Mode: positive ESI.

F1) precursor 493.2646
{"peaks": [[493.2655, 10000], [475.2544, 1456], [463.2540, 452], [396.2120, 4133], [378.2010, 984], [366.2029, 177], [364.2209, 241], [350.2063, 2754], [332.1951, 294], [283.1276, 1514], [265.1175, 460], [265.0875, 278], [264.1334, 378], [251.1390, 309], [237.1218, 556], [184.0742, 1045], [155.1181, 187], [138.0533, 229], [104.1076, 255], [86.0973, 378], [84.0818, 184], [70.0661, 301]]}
Likely formula C22H38N4O7 ([M+Na]+, ion C22H38N4NaO7+). (p = 0.96). Retention 770 s.
Assigned peaks: 493.2655 C22H38N4NaO7+ (precursor); 475.2544 C22H36N4NaO6+ loss of H2O; 463.2540 C21H36N4NaO6+ loss of CH2O; 396.2120 C17H31N3NaO6+ loss of C5H7NO; 378.2010 C17H29N3NaO5+; 350.2063 C16H29N3NaO4+; 332.1951 C16H27N3NaO3+; 265.1175 C11H18N2NaO4+; 265.0875 C17H13O3+; 264.1334 C11H19N3NaO3+; 251.1390 C11H20N2NaO3+; 184.0742 C10H11NNaO+; 155.1181 C8H15N2O+; 138.0533 C5H9NNaO2+; 104.1076 C5H14NO+; 86.0973 C5H12N+; 84.0818 C5H10N+; 70.0661 C4H8N+

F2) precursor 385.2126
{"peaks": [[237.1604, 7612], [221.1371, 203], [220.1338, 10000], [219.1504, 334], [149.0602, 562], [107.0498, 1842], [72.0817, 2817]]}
Composition C22H29N2O4+; not identified further. (p = 0.98). Retention 773 s.
Assigned peaks: 237.1604 C13H21N2O2+; 220.1338 C13H18NO2+; 149.0602 C9H9O2+; 107.0498 C7H7O+; 72.0817 C4H10N+

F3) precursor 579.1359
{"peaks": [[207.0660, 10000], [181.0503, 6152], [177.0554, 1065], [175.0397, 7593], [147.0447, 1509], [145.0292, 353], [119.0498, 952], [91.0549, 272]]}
Composition C26H27O15+; not identified further. (p = 0.98). Retention 773 s.
Assigned peaks: 207.0660 C11H11O4+; 181.0503 C9H9O4+; 177.0554 C10H9O3+; 175.0397 C10H7O3+; 147.0447 C9H7O2+; 119.0498 C8H7O+

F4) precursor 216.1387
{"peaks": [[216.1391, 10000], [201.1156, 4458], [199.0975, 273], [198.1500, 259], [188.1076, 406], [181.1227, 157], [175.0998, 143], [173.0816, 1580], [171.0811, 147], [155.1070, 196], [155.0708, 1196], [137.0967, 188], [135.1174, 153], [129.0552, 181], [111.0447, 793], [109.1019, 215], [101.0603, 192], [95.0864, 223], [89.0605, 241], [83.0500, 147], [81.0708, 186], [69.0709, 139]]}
Composition C14H18NO+; not identified further. This ion alone may not settle the call. (p = 0.93). Retention 774 s.
Assigned peaks: 216.1391 C14H18NO+ (precursor); 201.1156 C13H15NO+•; 188.1076 C12H14NO+ loss of C2H4; 137.0967 C9H13O+ loss of C5H5N; 109.1019 C8H13+; 95.0864 C7H11+; 81.0708 C6H9+

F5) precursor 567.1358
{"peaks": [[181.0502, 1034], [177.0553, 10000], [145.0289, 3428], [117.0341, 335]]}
Ion formula probably C25H27O15+. (p = 0.66). Retention 775 s.
Assigned peaks: 181.0502 C9H9O4+; 177.0553 C10H9O3+; 145.0289 C9H5O2+
Candidates for C25H26O15 [M+H]+, with the chance of each: COc1cc(C=CC(=O)OC(C(=O)O)C(O)C(O)C(OC(=O)c2cc(OC)c(O)c(OC)c2)C(=O)O)ccc1O (in silico) 0.13; something else 0.87

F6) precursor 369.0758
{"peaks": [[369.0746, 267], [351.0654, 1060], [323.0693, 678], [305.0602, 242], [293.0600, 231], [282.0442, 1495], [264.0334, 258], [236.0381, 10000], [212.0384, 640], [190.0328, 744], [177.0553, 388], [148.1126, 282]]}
Formula only (level 4): C15H16N2O7S, [M+H]+. Retention 776 s.
Assigned peaks: 369.0746 C15H17N2O7S+ (precursor); 351.0654 C15H15N2O6S+ loss of H2O; 282.0442 C12H12NO5S+ loss of C3H5NO2; 236.0381 C11H10NO3S+; 212.0384 C9H10NO3S+; 190.0328 C10H8NOS+

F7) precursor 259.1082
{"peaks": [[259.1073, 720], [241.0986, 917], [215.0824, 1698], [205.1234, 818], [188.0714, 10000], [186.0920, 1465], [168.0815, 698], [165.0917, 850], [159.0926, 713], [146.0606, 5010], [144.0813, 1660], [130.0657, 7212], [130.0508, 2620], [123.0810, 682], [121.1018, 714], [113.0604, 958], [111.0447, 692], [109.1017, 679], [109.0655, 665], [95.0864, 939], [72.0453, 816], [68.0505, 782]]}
Likely formula C14H14N2O3 ([M+H]+, ion C14H15N2O3+). (p = 0.84). Retention 778 s.
Assigned peaks: 259.1073 C14H15N2O3+ (precursor); 241.0986 C14H13N2O2+ loss of H2O; 215.0824 C12H11N2O2+ loss of C2H4O; 188.0714 C11H10NO2+ loss of C3H5NO; 186.0920 C12H12NO+ loss of C2H3NO2; 168.0815 C12H10N+ loss of C2H5NO3; 165.0917 C10H13O2+ loss of C4H2N2O; 159.0926 C10H11N2+; 146.0606 C9H8NO+; 144.0813 C10H10N+; 130.0657 C9H8N+; 130.0508 C5H8NO3+; 123.0810 C8H11O+; 113.0604 C6H9O2+; 111.0447 C6H7O2+; 109.0655 C7H9O+; 95.0864 C7H11+; 72.0453 C3H6NO+; 68.0505 C4H6N+

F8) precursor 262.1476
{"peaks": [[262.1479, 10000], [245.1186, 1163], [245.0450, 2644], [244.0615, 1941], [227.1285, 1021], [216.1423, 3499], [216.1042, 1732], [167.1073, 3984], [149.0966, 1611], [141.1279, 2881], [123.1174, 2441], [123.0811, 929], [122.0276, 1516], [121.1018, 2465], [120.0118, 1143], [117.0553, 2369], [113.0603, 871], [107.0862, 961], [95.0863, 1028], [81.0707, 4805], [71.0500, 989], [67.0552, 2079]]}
Likely formula C12H23NO3S ([M+H]+, ion C12H24NO3S+). (p = 0.71). Retention 778 s.
Assigned peaks: 262.1479 C12H24NO3S+ (precursor); 216.1423 C11H22NOS+ loss of CH2O2; 167.1073 C10H15O2+ loss of C2H9NOS; 149.0966 C10H13O+; 141.1279 C9H17O+; 123.1174 C9H15+; 123.0811 C8H11O+; 122.0276 C3H8NO2S+; 121.1018 C9H13+; 120.0118 C3H6NO2S+; 117.0553 C5H9O3+; 113.0603 C6H9O2+; 107.0862 C8H11+; 95.0863 C7H11+; 81.0707 C6H9+; 71.0500 C4H7O+; 67.0552 C5H7+

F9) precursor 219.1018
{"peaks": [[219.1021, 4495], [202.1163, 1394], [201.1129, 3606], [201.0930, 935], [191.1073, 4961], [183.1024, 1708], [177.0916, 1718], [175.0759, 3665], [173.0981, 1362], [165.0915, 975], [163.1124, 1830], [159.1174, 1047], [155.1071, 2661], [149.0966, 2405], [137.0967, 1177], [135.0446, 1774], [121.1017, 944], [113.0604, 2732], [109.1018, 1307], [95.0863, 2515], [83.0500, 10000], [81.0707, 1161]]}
Composition C13H15O3+; not identified further. (p = 0.98). Retention 779 s.
Assigned peaks: 219.1021 C13H15O3+ (precursor); 201.0930 C13H13O2+ loss of H2O; 191.1073 C12H15O2+ loss of CO; 177.0916 C11H13O2+ loss of C2H2O; 175.0759 C11H11O2+ loss of C2H4O; 165.0915 C10H13O2+ loss of C3H2O; 163.1124 C11H15O+ loss of C2O2; 149.0966 C10H13O+ loss of C3H2O2; 137.0967 C9H13O+ loss of C4H2O2; 135.0446 C8H7O2+ loss of C5H8O; 121.1017 C9H13+ loss of C4H2O3; 113.0604 C6H9O2+; 95.0863 C7H11+; 83.0500 C5H7O+; 81.0707 C6H9+

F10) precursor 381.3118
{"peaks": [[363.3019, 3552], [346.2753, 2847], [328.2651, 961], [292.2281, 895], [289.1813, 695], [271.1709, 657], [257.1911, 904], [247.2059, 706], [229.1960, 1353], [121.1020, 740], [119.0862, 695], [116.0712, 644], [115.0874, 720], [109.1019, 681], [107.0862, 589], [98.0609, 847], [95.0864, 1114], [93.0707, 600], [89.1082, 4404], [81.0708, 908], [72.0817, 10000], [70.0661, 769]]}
Likely formula C22H40N2O3 ([M+H]+, ion C22H41N2O3+). (p = 0.80). Retention 782 s.
Assigned peaks: 363.3019 C22H39N2O2+ loss of H2O; 346.2753 C22H36NO2+ loss of H2O + NH3; 328.2651 C22H34NO+ loss of 2 H2O + NH3; 292.2281 C18H30NO2+ loss of C4H11NO; 247.2059 C17H27O+; 121.1020 C9H13+; 119.0862 C9H11+; 116.0712 C5H10NO2+; 115.0874 C5H11N2O+; 109.1019 C8H13+; 107.0862 C8H11+; 98.0609 C5H8NO+; 95.0864 C7H11+; 93.0707 C7H9+; 89.1082 C4H13N2+; 81.0708 C6H9+; 72.0817 C4H10N+; 70.0661 C4H8N+
Candidates for C22H40N2O3 [M+H]+, with the chance of each: CCCCCC(O)C=CC1CCC(=O)C1CCCCC(=O)NCCCCN (in silico) 0.11; something else 0.89

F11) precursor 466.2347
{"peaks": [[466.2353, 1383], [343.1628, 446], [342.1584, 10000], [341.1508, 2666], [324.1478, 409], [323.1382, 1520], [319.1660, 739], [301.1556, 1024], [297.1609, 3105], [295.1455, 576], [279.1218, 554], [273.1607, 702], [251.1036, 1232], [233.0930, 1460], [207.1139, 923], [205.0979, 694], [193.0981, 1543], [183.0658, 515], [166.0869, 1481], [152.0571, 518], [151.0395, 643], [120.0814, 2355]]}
Formula only (level 4): C26H31N3O5, [M+H]+. Retention 786 s.
Assigned peaks: 466.2353 C26H32N3O5+ (precursor); 342.1584 C19H22N2O4+•; 341.1508 C19H21N2O4+; 319.1660 C17H23N2O4+; 301.1556 C17H21N2O3+; 297.1609 C18H21N2O2+; 295.1455 C18H19N2O2+; 273.1607 C16H21N2O2+; 251.1036 C12H15N2O4+; 233.0930 C12H13N2O3+; 207.1139 C11H15N2O2+; 205.0979 C11H13N2O2+; 193.0981 C10H13N2O2+; 183.0658 C9H11O4+; 166.0869 C9H12NO2+; 152.0571 C4H10NO5+; 151.0395 C8H7O3+; 120.0814 C8H10N+

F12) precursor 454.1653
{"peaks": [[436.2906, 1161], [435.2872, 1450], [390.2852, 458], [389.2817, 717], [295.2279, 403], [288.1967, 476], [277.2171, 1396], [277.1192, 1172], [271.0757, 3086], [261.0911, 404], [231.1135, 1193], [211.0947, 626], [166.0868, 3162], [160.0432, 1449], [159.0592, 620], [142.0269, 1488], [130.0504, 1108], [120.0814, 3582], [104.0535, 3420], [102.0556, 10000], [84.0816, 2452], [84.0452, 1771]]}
Likely formula C20H27N3O7S ([M+H]+, ion C20H28N3O7S+). (p = 0.93). Retention 786 s.
Assigned peaks: 288.1967 C18H26NO2+; 277.1192 C14H17N2O4+; 261.0911 C10H17N2O4S+; 231.1135 C13H15N2O2+; 166.0868 C9H12NO2+; 160.0432 C6H10NO2S+; 159.0592 C6H11N2OS+; 142.0269 C6H6O4+•; 130.0504 C5H8NO3+; 120.0814 C8H10N+; 104.0535 C4H10NS+; 102.0556 C4H8NO2+; 84.0816 C5H10N+; 84.0452 C4H6NO+
Candidates for C20H27N3O7S [M+H]+, with the chance of each: CSCCC(NC=O)C(=O)NC(CCC(=O)O)C(=O)NC(Cc1ccccc1)C(=O)O (in silico) 0.21; something else 0.79

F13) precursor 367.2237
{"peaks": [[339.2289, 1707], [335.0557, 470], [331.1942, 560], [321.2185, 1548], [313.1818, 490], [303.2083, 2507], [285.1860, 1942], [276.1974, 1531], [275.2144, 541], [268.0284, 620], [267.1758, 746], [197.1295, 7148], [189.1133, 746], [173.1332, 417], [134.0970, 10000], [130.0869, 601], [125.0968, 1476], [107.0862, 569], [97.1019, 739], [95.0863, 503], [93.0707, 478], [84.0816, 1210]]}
Ion formula probably C19H31N2O5+. (p = 0.82). Retention 786 s.
Assigned peaks: 339.2289 C18H31N2O4+ loss of CO; 321.2185 C18H29N2O3+ loss of CH2O2; 303.2083 C18H27N2O2+ loss of CH2O2 + H2O; 276.1974 C17H26NO2+ loss of C2H5NO3; 275.2144 C17H27N2O+ loss of C2H4O4; 197.1295 C10H17N2O2+; 189.1133 C9H17O4+; 173.1332 C13H17+; 134.0970 C9H12N+; 130.0869 C6H12NO2+; 125.0968 C8H13O+; 107.0862 C8H11+; 97.1019 C7H13+; 95.0863 C7H11+; 93.0707 C7H9+; 84.0816 C5H10N+

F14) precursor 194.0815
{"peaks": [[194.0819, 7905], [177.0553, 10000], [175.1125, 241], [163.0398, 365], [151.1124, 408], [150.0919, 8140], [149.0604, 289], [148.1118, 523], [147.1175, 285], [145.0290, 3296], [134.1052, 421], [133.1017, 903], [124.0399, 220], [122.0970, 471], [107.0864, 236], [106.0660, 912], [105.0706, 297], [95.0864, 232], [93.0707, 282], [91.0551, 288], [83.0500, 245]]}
Composition C10H12NO3+; not identified further. (p = 0.99). Retention 790 s.
Assigned peaks: 194.0819 C10H12NO3+ (precursor); 177.0553 C10H9O3+ loss of NH3; 150.0919 C9H12NO+ loss of CO2; 145.0290 C9H5O2+ loss of CH7NO; 122.0970 C8H12N+ loss of C2O3; 106.0660 C7H8N+ loss of C3H4O3

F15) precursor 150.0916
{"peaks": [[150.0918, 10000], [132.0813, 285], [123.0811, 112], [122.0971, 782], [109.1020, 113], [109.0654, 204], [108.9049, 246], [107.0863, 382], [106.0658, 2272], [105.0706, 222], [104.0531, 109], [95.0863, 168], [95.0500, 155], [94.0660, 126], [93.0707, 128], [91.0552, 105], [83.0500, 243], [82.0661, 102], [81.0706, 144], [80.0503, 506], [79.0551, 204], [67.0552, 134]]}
Composition C9H12NO+; not identified further. (p = 1.00) Possibly an in-source product of F14. Retention 791 s.
Assigned peaks: 150.0918 C9H12NO+ (precursor); 132.0813 C9H10N+ loss of H2O; 123.0811 C8H11O+ loss of HCN; 122.0971 C8H12N+ loss of CO; 109.0654 C7H9O+ loss of C2H3N; 107.0863 C8H11+ loss of HNCO; 106.0658 C7H8N+ loss of C2H4O; 105.0706 C8H9+ loss of CH3NO; 95.0863 C7H11+ loss of C2HNO; 95.0500 C6H7O+ loss of C3H5N; 94.0660 C6H8N+ loss of C3H4O; 93.0707 C7H9+ loss of C2H3NO; 91.0552 C7H7+ loss of C2H5NO; 83.0500 C5H7O+ loss of C4H5N; 82.0661 C5H8N+ loss of C4H4O; 81.0706 C6H9+ loss of C3H3NO; 80.0503 C5H6N+ loss of C4H6O; 79.0551 C6H7+ loss of C3H5NO; 67.0552 C5H7+ loss of C4H5NO

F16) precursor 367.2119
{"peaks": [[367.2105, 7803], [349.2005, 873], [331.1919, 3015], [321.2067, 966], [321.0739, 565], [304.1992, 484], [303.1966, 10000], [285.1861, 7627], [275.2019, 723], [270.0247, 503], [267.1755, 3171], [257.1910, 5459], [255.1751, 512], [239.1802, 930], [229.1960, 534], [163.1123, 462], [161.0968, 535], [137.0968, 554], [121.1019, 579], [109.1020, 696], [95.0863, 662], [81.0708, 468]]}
Unknown. Retention 793 s.

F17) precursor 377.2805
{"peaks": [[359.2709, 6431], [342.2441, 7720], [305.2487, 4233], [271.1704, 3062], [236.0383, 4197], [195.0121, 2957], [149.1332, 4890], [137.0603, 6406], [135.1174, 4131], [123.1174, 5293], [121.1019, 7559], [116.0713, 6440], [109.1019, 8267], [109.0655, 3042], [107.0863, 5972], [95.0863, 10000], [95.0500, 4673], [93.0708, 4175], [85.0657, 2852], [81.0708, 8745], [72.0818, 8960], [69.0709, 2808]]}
Composition C22H37N2O3+; not identified further. (p = 0.96). Retention 794 s.
Assigned peaks: 359.2709 C22H35N2O2+ loss of H2O; 342.2441 C22H32NO2+ loss of H2O + NH3; 305.2487 C20H33O2+ loss of C2H4N2O; 149.1332 C11H17+; 137.0603 C8H9O2+; 135.1174 C10H15+; 123.1174 C9H15+; 121.1019 C9H13+; 116.0713 C5H10NO2+; 109.1019 C8H13+; 109.0655 C7H9O+; 107.0863 C8H11+; 95.0863 C7H11+; 95.0500 C6H7O+; 93.0708 C7H9+; 85.0657 C5H9O+; 81.0708 C6H9+; 72.0818 C4H10N+; 69.0709 C5H9+

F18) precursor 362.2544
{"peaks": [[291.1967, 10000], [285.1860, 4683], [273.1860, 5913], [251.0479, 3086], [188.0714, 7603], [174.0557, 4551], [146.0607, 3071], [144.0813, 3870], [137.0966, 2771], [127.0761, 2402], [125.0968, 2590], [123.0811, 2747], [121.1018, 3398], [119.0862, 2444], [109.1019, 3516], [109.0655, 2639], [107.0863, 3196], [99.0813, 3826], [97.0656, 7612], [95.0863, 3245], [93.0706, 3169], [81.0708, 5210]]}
Composition C18H36NO6+; not identified further. (p = 0.98). Retention 795 s.
Assigned peaks: 291.1967 C18H27O3+ loss of H9NO3; 273.1860 C18H25O2+ loss of H11NO4; 137.0966 C9H13O+; 127.0761 C7H11O2+; 125.0968 C8H13O+; 123.0811 C8H11O+; 121.1018 C9H13+; 119.0862 C9H11+; 109.1019 C8H13+; 109.0655 C7H9O+; 107.0863 C8H11+; 99.0813 C6H11O+; 97.0656 C6H9O+; 95.0863 C7H11+; 93.0706 C7H9+; 81.0708 C6H9+

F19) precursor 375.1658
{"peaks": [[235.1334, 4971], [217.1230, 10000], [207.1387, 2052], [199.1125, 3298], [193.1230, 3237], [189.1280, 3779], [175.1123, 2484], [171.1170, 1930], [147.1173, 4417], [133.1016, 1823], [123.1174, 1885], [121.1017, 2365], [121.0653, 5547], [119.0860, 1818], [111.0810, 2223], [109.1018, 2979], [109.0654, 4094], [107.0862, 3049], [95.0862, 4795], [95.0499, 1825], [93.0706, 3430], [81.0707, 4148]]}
Likely formula C17H26O9 ([M+H]+, ion C17H27O9+). (p = 0.93). Retention 796 s.
Assigned peaks: 235.1334 C14H19O3+; 217.1230 C14H17O2+; 207.1387 C13H19O2+; 199.1125 C14H15O+; 193.1230 C12H17O2+; 189.1280 C13H17O+; 175.1123 C12H15O+; 171.1170 C13H15+; 147.1173 C11H15+; 133.1016 C10H13+; 123.1174 C9H15+; 121.1017 C9H13+; 121.0653 C8H9O+; 119.0860 C9H11+; 111.0810 C7H11O+; 109.1018 C8H13+; 109.0654 C7H9O+; 107.0862 C8H11+; 95.0862 C7H11+; 95.0499 C6H7O+; 93.0706 C7H9+; 81.0707 C6H9+
Candidates for C17H26O9 [M+H]+, with the chance of each: CC(CC=CCC(C)C(CC(=O)O)OC(=O)CC(=O)O)C(O)CC(=O)O 0.38; CC(O)(O)C1CC(=O)C(CCCCCCC(=O)OCC(=O)O)C1C(=O)O 0.03; something else 0.59

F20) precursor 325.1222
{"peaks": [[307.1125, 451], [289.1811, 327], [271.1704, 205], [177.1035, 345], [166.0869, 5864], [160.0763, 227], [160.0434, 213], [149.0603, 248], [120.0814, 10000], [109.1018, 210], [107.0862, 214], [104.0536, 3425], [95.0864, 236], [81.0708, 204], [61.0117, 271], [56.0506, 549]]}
Likely formula C15H20N2O4S ([M+H]+, ion C15H21N2O4S+). Class: Carboxylic acids and derivatives. (p = 0.97). Retention 806 s.
Assigned peaks: 307.1125 C15H19N2O3S+ loss of H2O; 166.0869 C9H12NO2+; 120.0814 C8H10N+; 104.0536 C4H10NS+; 56.0506 C3H6N+
Candidates for C15H20N2O4S [M+H]+, with the chance of each: N-formylmethionylphenylalanine, CSCCC(NC=O)C(=O)NC(Cc1ccccc1)C(=O)O 0.57; something else 0.43

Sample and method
Source: Mus musculus
Acquired on: Q-Exactive
Study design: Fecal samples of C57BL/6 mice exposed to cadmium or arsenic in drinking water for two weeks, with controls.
Strain: C57BL/6
Material: feces
Method: nanoLC Q-Exactive positive DDA
Time: 2 weeks exposure
Medium: drinking water
Project: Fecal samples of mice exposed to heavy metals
